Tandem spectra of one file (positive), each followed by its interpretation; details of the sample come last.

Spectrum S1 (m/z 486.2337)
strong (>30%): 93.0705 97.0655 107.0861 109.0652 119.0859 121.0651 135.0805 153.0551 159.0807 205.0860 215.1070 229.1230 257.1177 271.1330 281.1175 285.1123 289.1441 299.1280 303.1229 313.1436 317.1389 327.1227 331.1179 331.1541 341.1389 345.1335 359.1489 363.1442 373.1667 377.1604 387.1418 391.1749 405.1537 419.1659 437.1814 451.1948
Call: C23H36NO10+; most likely C23H32O10 as [M+NH4]+. No structure assigned. Retention 514 s.
Peak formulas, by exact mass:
m/z 437.1814 C22H29O9+ (CH7NO lost)
m/z 377.1604 C20H25O7+
m/z 373.1667 C21H25O6+
m/z 359.1489 C20H23O6+
m/z 341.1389 C20H21O5+
m/z 289.1441 C17H21O4+
m/z 257.1177 C16H17O3+
m/z 229.1230 C15H17O2+
m/z 215.1070 C14H15O2+
m/z 205.0860 C12H13O3+
m/z 159.0807 C11H11O+
m/z 153.0551 C8H9O3+
m/z 135.0805 C9H11O+
m/z 121.0651 C8H9O+
m/z 119.0859 C9H11+
m/z 109.0652 C7H9O+
m/z 107.0861 C8H11+
m/z 97.0655 C6H9O+
m/z 93.0705 C7H9+

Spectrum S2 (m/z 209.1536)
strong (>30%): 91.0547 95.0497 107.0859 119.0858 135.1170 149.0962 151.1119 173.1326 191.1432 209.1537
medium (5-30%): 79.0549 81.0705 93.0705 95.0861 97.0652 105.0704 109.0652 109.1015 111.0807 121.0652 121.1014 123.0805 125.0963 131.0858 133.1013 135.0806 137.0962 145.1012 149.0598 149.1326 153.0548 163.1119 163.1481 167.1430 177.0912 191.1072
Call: The ion is C13H21O2+. Retention 500 s.
Peak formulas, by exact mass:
m/z 209.1537 precursor
m/z 191.1432 C13H19O+ (H2O lost)
m/z 173.1326 C13H17+ (2 H2O lost)
m/z 167.1430 C11H19O+ (C2H2O lost)
m/z 163.1481 C12H19+ (CH2O2 lost)
m/z 163.1119 C11H15O+ (C2H6O lost)
m/z 151.1119 C10H15O+ (C3H6O lost)
m/z 149.1326 C11H17+ (C2H4O2 lost)
m/z 149.0962 C10H13O+ (C3H8O lost)
m/z 145.1012 C11H13+ (C2H8O2 lost)
m/z 137.0962 C9H13O+ (C4H8O lost)
m/z 135.1170 C10H15+ (C3H6O2 lost)
m/z 135.0806 C9H11O+ (C4H10O lost)
m/z 133.1013 C10H13+ (C3H8O2 lost)
m/z 131.0858 C10H11+ (C3H10O2 lost)
m/z 125.0963 C8H13O+ (C5H8O lost)
m/z 123.0805 C8H11O+ (C5H10O lost)
m/z 121.1014 C9H13+ (C4H8O2 lost)
m/z 121.0652 C8H9O+ (C5H12O lost)
m/z 119.0858 C9H11+ (C4H10O2 lost)
m/z 111.0807 C7H11O+ (C6H10O lost)
m/z 109.1015 C8H13+
m/z 109.0652 C7H9O+
m/z 107.0859 C8H11+
m/z 105.0704 C8H9+
m/z 97.0652 C6H9O+
m/z 95.0861 C7H11+
m/z 95.0497 C6H7O+
m/z 93.0705 C7H9+
m/z 91.0547 C7H7+
m/z 81.0705 C6H9+
m/z 79.0549 C6H7+

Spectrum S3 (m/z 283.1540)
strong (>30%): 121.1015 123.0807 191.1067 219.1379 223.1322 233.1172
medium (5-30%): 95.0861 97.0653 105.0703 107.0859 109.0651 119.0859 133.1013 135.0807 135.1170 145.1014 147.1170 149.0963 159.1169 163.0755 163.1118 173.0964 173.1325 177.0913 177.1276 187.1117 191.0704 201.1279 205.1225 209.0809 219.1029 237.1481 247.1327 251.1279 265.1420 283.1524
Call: C15H23O5+; most likely C15H22O5 as [M+H]+. No structure assigned. Retention 502 s.
Peak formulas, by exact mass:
m/z 283.1524 precursor
m/z 251.1279 C14H19O4+ (CH4O lost)
m/z 247.1327 C15H19O3+ (2 H2O lost)
m/z 233.1172 C14H17O3+ (CH6O2 lost)
m/z 219.1379 C14H19O2+ (CH2O2 + H2O lost)
m/z 219.1029 C13H15O3+ (C2H8O2 lost)
m/z 209.0809 C11H13O4+ (C4H10O lost)
m/z 205.1225 C13H17O2+ (C2H6O3 lost)
m/z 201.1279 C14H17O+ (CH6O4 lost)
m/z 191.1067 C12H15O2+ (C3H8O3 lost)
m/z 187.1117 C13H15O+ (C2H8O4 lost)
m/z 177.1276 C12H17O+
m/z 177.0913 C11H13O2+
m/z 173.1325 C13H17+
m/z 173.0964 C12H13O+
m/z 163.1118 C11H15O+
m/z 163.0755 C10H11O2+
m/z 159.1169 C12H15+
m/z 149.0963 C10H13O+
m/z 147.1170 C11H15+
m/z 145.1014 C11H13+
m/z 135.1170 C10H15+
m/z 135.0807 C9H11O+
m/z 133.1013 C10H13+
m/z 123.0807 C8H11O+
m/z 121.1015 C9H13+
m/z 119.0859 C9H11+
m/z 109.0651 C7H9O+
m/z 107.0859 C8H11+
m/z 105.0703 C8H9+
m/z 97.0653 C6H9O+
m/z 95.0861 C7H11+

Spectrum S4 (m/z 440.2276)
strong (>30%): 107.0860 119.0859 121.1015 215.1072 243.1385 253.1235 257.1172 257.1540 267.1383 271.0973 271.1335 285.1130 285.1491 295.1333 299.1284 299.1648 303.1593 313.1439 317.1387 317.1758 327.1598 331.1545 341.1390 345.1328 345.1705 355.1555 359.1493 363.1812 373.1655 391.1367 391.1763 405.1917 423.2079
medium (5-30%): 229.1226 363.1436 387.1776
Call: C22H34NO8+; most likely C22H30O8 as [M+NH4]+. No structure assigned. Retention 501 s.
Peak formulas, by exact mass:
m/z 405.1917 C22H29O7+ (H2O + NH3 lost)
m/z 391.1763 C21H27O7+ (CH7NO lost)
m/z 373.1655 C21H25O6+ (CH9NO2 lost)
m/z 363.1812 C20H27O6+ (C2H7NO2 lost)
m/z 359.1493 C20H23O6+ (C2H11NO2 lost)
m/z 355.1555 C21H23O5+ (CH11NO3 lost)
m/z 345.1705 C20H25O5+ (C2H9NO3 lost)
m/z 341.1390 C20H21O5+ (C2H13NO3 lost)
m/z 331.1545 C19H23O5+
m/z 327.1598 C20H23O4+
m/z 317.1758 C19H25O4+
m/z 313.1439 C19H21O4+
m/z 303.1593 C18H23O4+
m/z 299.1648 C19H23O3+
m/z 295.1333 C19H19O3+
m/z 257.1540 C17H21O2+
m/z 243.1385 C16H19O2+
m/z 229.1226 C15H17O2+
m/z 215.1072 C14H15O2+
m/z 121.1015 C9H13+
m/z 119.0859 C9H11+
m/z 107.0860 C8H11+

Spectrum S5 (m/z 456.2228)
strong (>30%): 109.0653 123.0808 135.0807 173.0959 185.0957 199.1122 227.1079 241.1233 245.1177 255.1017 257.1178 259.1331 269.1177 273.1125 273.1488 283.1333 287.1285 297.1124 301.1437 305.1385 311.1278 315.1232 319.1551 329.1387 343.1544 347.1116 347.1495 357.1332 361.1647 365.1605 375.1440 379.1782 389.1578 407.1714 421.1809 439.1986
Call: C22H34NO9+; most likely C22H30O9 as [M+NH4]+. No structure assigned. Retention 502 s.
Peak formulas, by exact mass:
m/z 439.1986 C22H31O9+ (NH3 lost)
m/z 407.1714 C21H27O8+ (CH7NO lost)
m/z 375.1440 C20H23O7+ (C2H11NO2 lost)
m/z 365.1605 C19H25O7+ (C3H9NO2 lost)
m/z 361.1647 C20H25O6+ (C2H9NO3 lost)
m/z 357.1332 C20H21O6+ (C2H13NO3 lost)
m/z 347.1495 C19H23O6+
m/z 343.1544 C20H23O5+
m/z 329.1387 C19H21O5+
m/z 319.1551 C18H23O5+
m/z 311.1278 C19H19O4+
m/z 305.1385 C17H21O5+
m/z 273.1488 C17H21O3+
m/z 259.1331 C16H19O3+
m/z 245.1177 C15H17O3+
m/z 241.1233 C16H17O2+
m/z 227.1079 C15H15O2+
m/z 199.1122 C14H15O+
m/z 185.0957 C13H13O+
m/z 173.0959 C12H13O+
m/z 135.0807 C9H11O+
m/z 123.0808 C8H11O+
m/z 109.0653 C7H9O+

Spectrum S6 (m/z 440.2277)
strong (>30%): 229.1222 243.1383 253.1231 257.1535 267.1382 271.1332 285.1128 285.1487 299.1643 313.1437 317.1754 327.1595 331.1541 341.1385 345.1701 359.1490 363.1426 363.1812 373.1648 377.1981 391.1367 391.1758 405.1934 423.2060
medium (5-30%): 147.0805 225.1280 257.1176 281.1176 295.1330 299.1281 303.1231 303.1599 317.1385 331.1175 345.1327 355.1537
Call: C22H34NO8+; most likely C22H30O8 as [M+NH4]+. No structure assigned. Retention 511 s.
Peak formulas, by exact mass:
m/z 391.1758 C21H27O7+ (CH7NO lost)
m/z 377.1981 C21H29O6+ (CH5NO2 lost)
m/z 373.1648 C21H25O6+ (CH9NO2 lost)
m/z 363.1812 C20H27O6+ (C2H7NO2 lost)
m/z 359.1490 C20H23O6+ (C2H11NO2 lost)
m/z 345.1701 C20H25O5+ (C2H9NO3 lost)
m/z 341.1385 C20H21O5+ (C2H13NO3 lost)
m/z 331.1541 C19H23O5+
m/z 327.1595 C20H23O4+
m/z 317.1754 C19H25O4+
m/z 313.1437 C19H21O4+
m/z 303.1599 C18H23O4+
m/z 299.1643 C19H23O3+
m/z 295.1330 C19H19O3+
m/z 257.1535 C17H21O2+
m/z 243.1383 C16H19O2+
m/z 229.1222 C15H17O2+
m/z 225.1280 C16H17O+
m/z 147.0805 C10H11O+

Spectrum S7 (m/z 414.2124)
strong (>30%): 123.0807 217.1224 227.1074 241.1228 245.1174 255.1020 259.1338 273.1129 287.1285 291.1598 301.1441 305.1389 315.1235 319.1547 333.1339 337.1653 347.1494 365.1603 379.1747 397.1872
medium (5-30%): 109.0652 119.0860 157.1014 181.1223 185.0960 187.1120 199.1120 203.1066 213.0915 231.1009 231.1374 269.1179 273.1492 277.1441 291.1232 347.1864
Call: C20H32NO8+; most likely C20H28O8 as [M+NH4]+. No structure assigned. Retention 503 s.
Peak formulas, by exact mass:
m/z 397.1872 C20H29O8+ (NH3 lost)
m/z 365.1603 C19H25O7+ (CH7NO lost)
m/z 347.1494 C19H23O6+ (CH9NO2 lost)
m/z 337.1653 C18H25O6+ (C2H7NO2 lost)
m/z 333.1339 C18H21O6+ (C2H11NO2 lost)
m/z 319.1547 C18H23O5+ (C2H9NO3 lost)
m/z 315.1235 C18H19O5+ (C2H13NO3 lost)
m/z 305.1389 C17H21O5+
m/z 301.1441 C18H21O4+
m/z 291.1598 C17H23O4+
m/z 287.1285 C17H19O4+
m/z 277.1441 C16H21O4+
m/z 273.1492 C17H21O3+
m/z 269.1179 C17H17O3+
m/z 227.1074 C15H15O2+
m/z 217.1224 C14H17O2+
m/z 213.0915 C14H13O2+
m/z 203.1066 C13H15O2+
m/z 199.1120 C14H15O+
m/z 187.1120 C13H15O+
m/z 185.0960 C13H13O+
m/z 181.1223 C11H17O2+
m/z 157.1014 C12H13+
m/z 123.0807 C8H11O+
m/z 119.0860 C9H11+
m/z 109.0652 C7H9O+

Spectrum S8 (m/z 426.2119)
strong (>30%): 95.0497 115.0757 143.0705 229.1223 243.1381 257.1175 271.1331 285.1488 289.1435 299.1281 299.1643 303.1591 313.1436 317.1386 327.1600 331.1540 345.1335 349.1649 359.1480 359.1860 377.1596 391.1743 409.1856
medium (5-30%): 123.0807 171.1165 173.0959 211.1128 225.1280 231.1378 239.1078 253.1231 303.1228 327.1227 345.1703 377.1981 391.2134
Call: C21H32NO8+; most likely C21H28O8 as [M+NH4]+. No structure assigned. Retention 512 s.
Peak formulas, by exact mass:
m/z 409.1856 C21H29O8+ (NH3 lost)
m/z 377.1596 C20H25O7+ (CH7NO lost)
m/z 349.1649 C19H25O6+ (C2H7NO2 lost)
m/z 345.1703 C20H25O5+ (CH7NO3 lost)
m/z 345.1335 C19H21O6+ (C2H11NO2 lost)
m/z 331.1540 C19H23O5+ (C2H9NO3 lost)
m/z 327.1600 C20H23O4+ (CH9NO4 lost)
m/z 327.1227 C19H19O5+ (C2H13NO3 lost)
m/z 317.1386 C18H21O5+
m/z 313.1436 C19H21O4+
m/z 303.1591 C18H23O4+
m/z 299.1643 C19H23O3+
m/z 299.1281 C18H19O4+
m/z 289.1435 C17H21O4+
m/z 285.1488 C18H21O3+
m/z 243.1381 C16H19O2+
m/z 231.1378 C15H19O2+
m/z 229.1223 C15H17O2+
m/z 225.1280 C16H17O+
m/z 211.1128 C15H15O+
m/z 173.0959 C12H13O+
m/z 171.1165 C13H15+
m/z 143.0705 C7H11O3+
m/z 123.0807 C8H11O+
m/z 115.0757 C6H11O2+
m/z 95.0497 C6H7O+

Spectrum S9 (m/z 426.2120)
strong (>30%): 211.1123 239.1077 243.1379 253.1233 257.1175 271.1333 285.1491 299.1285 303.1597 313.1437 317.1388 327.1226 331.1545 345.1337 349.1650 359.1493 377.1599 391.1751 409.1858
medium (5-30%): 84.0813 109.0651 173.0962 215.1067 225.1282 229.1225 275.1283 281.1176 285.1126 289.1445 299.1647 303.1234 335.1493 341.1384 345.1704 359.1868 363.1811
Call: The ion is C21H32NO8+. Retention 498 s.
Peak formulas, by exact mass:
m/z 409.1858 C21H29O8+ (NH3 lost)
m/z 391.1751 C21H27O7+ (H2O + NH3 lost)
m/z 377.1599 C20H25O7+ (CH7NO lost)
m/z 363.1811 C20H27O6+ (CH5NO2 lost)
m/z 359.1493 C20H23O6+ (CH9NO2 lost)
m/z 349.1650 C19H25O6+ (C2H7NO2 lost)
m/z 345.1704 C20H25O5+ (CH7NO3 lost)
m/z 345.1337 C19H21O6+ (C2H11NO2 lost)
m/z 341.1384 C20H21O5+ (CH11NO3 lost)
m/z 335.1493 C18H23O6+ (C3H9NO2 lost)
m/z 331.1545 C19H23O5+ (C2H9NO3 lost)
m/z 327.1226 C19H19O5+ (C2H13NO3 lost)
m/z 317.1388 C18H21O5+
m/z 313.1437 C19H21O4+
m/z 303.1597 C18H23O4+
m/z 299.1647 C19H23O3+
m/z 299.1285 C18H19O4+
m/z 289.1445 C17H21O4+
m/z 285.1491 C18H21O3+
m/z 281.1176 C18H17O3+
m/z 275.1283 C16H19O4+
m/z 243.1379 C16H19O2+
m/z 229.1225 C15H17O2+
m/z 225.1282 C16H17O+
m/z 215.1067 C14H15O2+
m/z 211.1123 C15H15O+
m/z 173.0962 C12H13O+
m/z 109.0651 C7H9O+

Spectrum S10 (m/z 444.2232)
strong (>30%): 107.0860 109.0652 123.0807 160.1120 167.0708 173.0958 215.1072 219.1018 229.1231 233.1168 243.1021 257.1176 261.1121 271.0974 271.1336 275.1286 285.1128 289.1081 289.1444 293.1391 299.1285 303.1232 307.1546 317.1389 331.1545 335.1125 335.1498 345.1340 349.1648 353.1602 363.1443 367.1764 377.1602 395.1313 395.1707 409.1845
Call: The ion is C21H34NO9+. Retention 507 s.
Peak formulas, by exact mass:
m/z 395.1707 C20H27O8+ (CH7NO lost)
m/z 377.1602 C20H25O7+ (CH9NO2 lost)
m/z 367.1764 C19H27O7+ (C2H7NO2 lost)
m/z 363.1443 C19H23O7+ (C2H11NO2 lost)
m/z 353.1602 C18H25O7+ (C3H9NO2 lost)
m/z 349.1648 C19H25O6+ (C2H9NO3 lost)
m/z 345.1340 C19H21O6+ (C2H13NO3 lost)
m/z 335.1498 C18H23O6+
m/z 331.1545 C19H23O5+
m/z 317.1389 C18H21O5+
m/z 307.1546 C17H23O5+
m/z 299.1285 C18H19O4+
m/z 293.1391 C16H21O5+
m/z 243.1021 C15H15O3+
m/z 229.1231 C15H17O2+
m/z 219.1018 C13H15O3+
m/z 215.1072 C14H15O2+
m/z 173.0958 C12H13O+
m/z 167.0708 C9H11O3+
m/z 160.1120 C11H14N+
m/z 123.0807 C8H11O+
m/z 109.0652 C7H9O+
m/z 107.0860 C8H11+

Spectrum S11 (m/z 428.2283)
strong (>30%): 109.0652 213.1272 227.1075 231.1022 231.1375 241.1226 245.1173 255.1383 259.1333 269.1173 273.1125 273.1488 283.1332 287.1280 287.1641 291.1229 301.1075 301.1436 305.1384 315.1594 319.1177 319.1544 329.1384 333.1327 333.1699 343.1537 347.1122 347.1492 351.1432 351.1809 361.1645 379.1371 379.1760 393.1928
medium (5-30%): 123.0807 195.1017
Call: C21H34NO8+; most likely C21H30O8 as [M+NH4]+. No structure assigned. Retention 504 s.
Peak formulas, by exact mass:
m/z 393.1928 C21H29O7+ (H2O + NH3 lost)
m/z 379.1760 C20H27O7+ (CH7NO lost)
m/z 361.1645 C20H25O6+ (CH9NO2 lost)
m/z 351.1809 C19H27O6+ (C2H7NO2 lost)
m/z 347.1492 C19H23O6+ (C2H11NO2 lost)
m/z 333.1699 C19H25O5+ (C2H9NO3 lost)
m/z 329.1384 C19H21O5+ (C2H13NO3 lost)
m/z 319.1544 C18H23O5+
m/z 315.1594 C19H23O4+
m/z 301.1436 C18H21O4+
m/z 287.1641 C18H23O3+
m/z 283.1332 C18H19O3+
m/z 231.1022 C14H15O3+
m/z 227.1075 C15H15O2+
m/z 213.1272 C15H17O+
m/z 195.1017 C11H15O3+
m/z 123.0807 C8H11O+
m/z 109.0652 C7H9O+

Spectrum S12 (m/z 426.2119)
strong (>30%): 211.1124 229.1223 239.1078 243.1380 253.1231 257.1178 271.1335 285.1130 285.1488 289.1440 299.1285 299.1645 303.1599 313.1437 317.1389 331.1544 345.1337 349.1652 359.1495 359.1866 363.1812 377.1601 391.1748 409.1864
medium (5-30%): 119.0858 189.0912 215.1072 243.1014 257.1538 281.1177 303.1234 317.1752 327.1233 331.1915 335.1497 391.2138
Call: C21H32NO8+; most likely C21H28O8 as [M+NH4]+. No structure assigned. Retention 505 s.
Peak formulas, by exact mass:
m/z 409.1864 C21H29O8+ (NH3 lost)
m/z 377.1601 C20H25O7+ (CH7NO lost)
m/z 363.1812 C20H27O6+ (CH5NO2 lost)
m/z 359.1495 C20H23O6+ (CH9NO2 lost)
m/z 349.1652 C19H25O6+ (C2H7NO2 lost)
m/z 345.1337 C19H21O6+ (C2H11NO2 lost)
m/z 335.1497 C18H23O6+ (C3H9NO2 lost)
m/z 331.1915 C20H27O4+ (CH5NO4 lost)
m/z 331.1544 C19H23O5+ (C2H9NO3 lost)
m/z 327.1233 C19H19O5+ (C2H13NO3 lost)
m/z 317.1752 C19H25O4+
m/z 317.1389 C18H21O5+
m/z 313.1437 C19H21O4+
m/z 303.1599 C18H23O4+
m/z 299.1645 C19H23O3+
m/z 299.1285 C18H19O4+
m/z 289.1440 C17H21O4+
m/z 285.1488 C18H21O3+
m/z 281.1177 C18H17O3+
m/z 257.1538 C17H21O2+
m/z 243.1380 C16H19O2+
m/z 229.1223 C15H17O2+
m/z 215.1072 C14H15O2+
m/z 211.1124 C15H15O+
m/z 189.0912 C12H13O2+
m/z 119.0858 C9H11+

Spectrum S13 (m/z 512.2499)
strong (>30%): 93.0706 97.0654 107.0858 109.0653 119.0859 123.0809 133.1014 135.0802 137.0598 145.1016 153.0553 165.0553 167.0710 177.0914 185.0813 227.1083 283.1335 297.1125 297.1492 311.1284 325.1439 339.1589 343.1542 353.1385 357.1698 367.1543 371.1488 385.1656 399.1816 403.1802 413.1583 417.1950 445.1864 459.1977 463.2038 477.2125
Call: C25H38NO10+; most likely C25H34O10 as [M+NH4]+. No structure assigned. Retention 509 s.
Peak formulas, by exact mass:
m/z 477.2125 C25H33O9+ (H2O + NH3 lost)
m/z 445.1864 C24H29O8+ (CH9NO2 lost)
m/z 399.1816 C23H27O6+
m/z 385.1656 C22H25O6+
m/z 367.1543 C22H23O5+
m/z 185.0813 C9H13O4+
m/z 177.0914 C11H13O2+
m/z 167.0710 C9H11O3+
m/z 165.0553 C9H9O3+
m/z 153.0553 C8H9O3+
m/z 145.1016 C11H13+
m/z 137.0598 C8H9O2+
m/z 135.0802 C9H11O+
m/z 133.1014 C10H13+
m/z 123.0809 C8H11O+
m/z 119.0859 C9H11+
m/z 109.0653 C7H9O+
m/z 107.0858 C8H11+
m/z 97.0654 C6H9O+
m/z 93.0706 C7H9+

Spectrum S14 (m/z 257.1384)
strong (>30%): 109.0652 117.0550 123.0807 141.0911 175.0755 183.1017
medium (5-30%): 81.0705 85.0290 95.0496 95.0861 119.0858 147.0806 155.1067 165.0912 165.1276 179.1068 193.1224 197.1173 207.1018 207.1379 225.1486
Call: C13H21O5+; most likely C13H20O5 as [M+H]+. No structure assigned. Retention 513 s.
Peak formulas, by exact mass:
m/z 207.1018 C12H15O3+ (CH6O2 lost)
m/z 197.1173 C11H17O3+ (C2H4O2 lost)
m/z 193.1224 C12H17O2+ (CH2O2 + H2O lost)
m/z 183.1017 C10H15O3+ (C3H6O2 lost)
m/z 179.1068 C11H15O2+ (C2H6O3 lost)
m/z 175.0755 C11H11O2+ (C2H10O3 lost)
m/z 165.1276 C11H17O+ (C2H4O4 lost)
m/z 165.0912 C10H13O2+ (C3H8O3 lost)
m/z 155.1067 C9H15O2+
m/z 147.0806 C10H11O+
m/z 141.0911 C8H13O2+
m/z 123.0807 C8H11O+
m/z 119.0858 C9H11+
m/z 117.0550 C5H9O3+
m/z 109.0652 C7H9O+
m/z 95.0861 C7H11+
m/z 95.0496 C6H7O+
m/z 85.0290 C4H5O2+
m/z 81.0705 C6H9+

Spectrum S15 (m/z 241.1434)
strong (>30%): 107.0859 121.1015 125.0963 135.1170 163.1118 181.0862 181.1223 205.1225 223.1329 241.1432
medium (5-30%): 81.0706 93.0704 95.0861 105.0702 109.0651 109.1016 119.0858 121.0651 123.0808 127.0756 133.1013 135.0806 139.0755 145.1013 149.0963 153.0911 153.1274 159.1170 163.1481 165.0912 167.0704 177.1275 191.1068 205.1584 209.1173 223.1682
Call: C13H21O4+; most likely C13H20O4 as [M+H]+. No structure assigned. Retention 499 s.
Peak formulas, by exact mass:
m/z 241.1432 precursor
m/z 223.1329 C13H19O3+ (H2O lost)
m/z 209.1173 C12H17O3+ (CH4O lost)
m/z 205.1225 C13H17O2+ (2 H2O lost)
m/z 191.1068 C12H15O2+ (CH6O2 lost)
m/z 181.1223 C11H17O2+ (C2H4O2 lost)
m/z 181.0862 C10H13O3+ (C3H8O lost)
m/z 177.1275 C12H17O+ (CH2O2 + H2O lost)
m/z 167.0704 C9H11O3+ (C4H10O lost)
m/z 165.0912 C10H13O2+ (C3H8O2 lost)
m/z 163.1481 C12H19+ (CH2O4 lost)
m/z 163.1118 C11H15O+ (C2H6O3 lost)
m/z 159.1170 C12H15+ (CH6O4 lost)
m/z 153.1274 C10H17O+ (C3H4O3 lost)
m/z 153.0911 C9H13O2+ (C4H8O2 lost)
m/z 149.0963 C10H13O+ (C3H8O3 lost)
m/z 145.1013 C11H13+ (C2H8O4 lost)
m/z 139.0755 C8H11O2+
m/z 135.1170 C10H15+
m/z 135.0806 C9H11O+
m/z 133.1013 C10H13+
m/z 127.0756 C7H11O2+
m/z 125.0963 C8H13O+
m/z 123.0808 C8H11O+
m/z 121.1015 C9H13+
m/z 121.0651 C8H9O+
m/z 119.0858 C9H11+
m/z 109.1016 C8H13+
m/z 109.0651 C7H9O+
m/z 107.0859 C8H11+
m/z 105.0702 C8H9+
m/z 95.0861 C7H11+
m/z 93.0704 C7H9+
m/z 81.0706 C6H9+

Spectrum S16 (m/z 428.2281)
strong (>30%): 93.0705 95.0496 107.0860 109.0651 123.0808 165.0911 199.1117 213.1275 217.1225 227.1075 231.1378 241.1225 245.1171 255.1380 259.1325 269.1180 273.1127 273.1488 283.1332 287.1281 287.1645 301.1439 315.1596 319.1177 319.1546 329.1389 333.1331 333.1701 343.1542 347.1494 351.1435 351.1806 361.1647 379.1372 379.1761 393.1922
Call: C21H34NO8+; most likely C21H30O8 as [M+NH4]+. No structure assigned. Retention 516 s.
Peak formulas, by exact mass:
m/z 393.1922 C21H29O7+ (H2O + NH3 lost)
m/z 379.1761 C20H27O7+ (CH7NO lost)
m/z 361.1647 C20H25O6+ (CH9NO2 lost)
m/z 351.1806 C19H27O6+ (C2H7NO2 lost)
m/z 347.1494 C19H23O6+ (C2H11NO2 lost)
m/z 343.1542 C20H23O5+ (CH11NO3 lost)
m/z 333.1701 C19H25O5+ (C2H9NO3 lost)
m/z 333.1331 C18H21O6+ (C3H13NO2 lost)
m/z 329.1389 C19H21O5+ (C2H13NO3 lost)
m/z 319.1546 C18H23O5+
m/z 315.1596 C19H23O4+
m/z 301.1439 C18H21O4+
m/z 287.1645 C18H23O3+
m/z 283.1332 C18H19O3+
m/z 231.1378 C15H19O2+
m/z 227.1075 C15H15O2+
m/z 217.1225 C14H17O2+
m/z 213.1275 C15H17O+
m/z 199.1117 C14H15O+
m/z 165.0911 C10H13O2+
m/z 123.0808 C8H11O+
m/z 109.0651 C7H9O+
m/z 107.0860 C8H11+
m/z 95.0496 C6H7O+
m/z 93.0705 C7H9+

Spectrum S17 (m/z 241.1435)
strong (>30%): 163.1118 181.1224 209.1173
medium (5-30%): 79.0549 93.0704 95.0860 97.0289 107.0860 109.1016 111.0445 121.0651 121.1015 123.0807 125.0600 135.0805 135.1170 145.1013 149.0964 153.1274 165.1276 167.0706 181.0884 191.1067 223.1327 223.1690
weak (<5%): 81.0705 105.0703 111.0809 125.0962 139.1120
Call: The ion is C13H21O4+. Retention 510 s.
Peak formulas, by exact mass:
m/z 223.1327 C13H19O3+ (H2O lost)
m/z 209.1173 C12H17O3+ (CH4O lost)
m/z 191.1067 C12H15O2+ (CH6O2 lost)
m/z 181.1224 C11H17O2+ (C2H4O2 lost)
m/z 167.0706 C9H11O3+ (C4H10O lost)
m/z 165.1276 C11H17O+ (C2H4O3 lost)
m/z 163.1118 C11H15O+ (C2H6O3 lost)
m/z 153.1274 C10H17O+ (C3H4O3 lost)
m/z 149.0964 C10H13O+ (C3H8O3 lost)
m/z 145.1013 C11H13+ (C2H8O4 lost)
m/z 139.1120 C9H15O+
m/z 135.1170 C10H15+
m/z 135.0805 C9H11O+
m/z 125.0962 C8H13O+
m/z 125.0600 C7H9O2+
m/z 123.0807 C8H11O+
m/z 121.1015 C9H13+
m/z 121.0651 C8H9O+
m/z 111.0809 C7H11O+
m/z 111.0445 C6H7O2+
m/z 109.1016 C8H13+
m/z 107.0860 C8H11+
m/z 105.0703 C8H9+
m/z 97.0289 C5H5O2+
m/z 95.0860 C7H11+
m/z 93.0704 C7H9+
m/z 81.0705 C6H9+
m/z 79.0549 C6H7+

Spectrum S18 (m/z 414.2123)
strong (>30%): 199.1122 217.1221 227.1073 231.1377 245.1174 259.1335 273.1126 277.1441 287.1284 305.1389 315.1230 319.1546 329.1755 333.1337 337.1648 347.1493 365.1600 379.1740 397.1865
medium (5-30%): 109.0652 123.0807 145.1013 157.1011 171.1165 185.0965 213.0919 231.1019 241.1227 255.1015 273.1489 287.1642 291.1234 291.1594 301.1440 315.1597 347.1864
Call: C20H32NO8+; most likely C20H28O8 as [M+NH4]+. No structure assigned. Retention 512 s.
Peak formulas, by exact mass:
m/z 397.1865 C20H29O8+ (NH3 lost)
m/z 365.1600 C19H25O7+ (CH7NO lost)
m/z 347.1493 C19H23O6+ (CH9NO2 lost)
m/z 337.1648 C18H25O6+ (C2H7NO2 lost)
m/z 333.1337 C18H21O6+ (C2H11NO2 lost)
m/z 319.1546 C18H23O5+ (C2H9NO3 lost)
m/z 315.1597 C19H23O4+ (CH9NO4 lost)
m/z 315.1230 C18H19O5+ (C2H13NO3 lost)
m/z 305.1389 C17H21O5+
m/z 301.1440 C18H21O4+
m/z 291.1594 C17H23O4+
m/z 287.1642 C18H23O3+
m/z 287.1284 C17H19O4+
m/z 277.1441 C16H21O4+
m/z 273.1489 C17H21O3+
m/z 231.1377 C15H19O2+
m/z 227.1073 C15H15O2+
m/z 217.1221 C14H17O2+
m/z 213.0919 C14H13O2+
m/z 199.1122 C14H15O+
m/z 185.0965 C13H13O+
m/z 171.1165 C13H15+
m/z 157.1011 C12H13+
m/z 145.1013 C11H13+
m/z 123.0807 C8H11O+
m/z 109.0652 C7H9O+

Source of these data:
Source given for the study: environmental samples
Acquired on: Q Exactive
Sample: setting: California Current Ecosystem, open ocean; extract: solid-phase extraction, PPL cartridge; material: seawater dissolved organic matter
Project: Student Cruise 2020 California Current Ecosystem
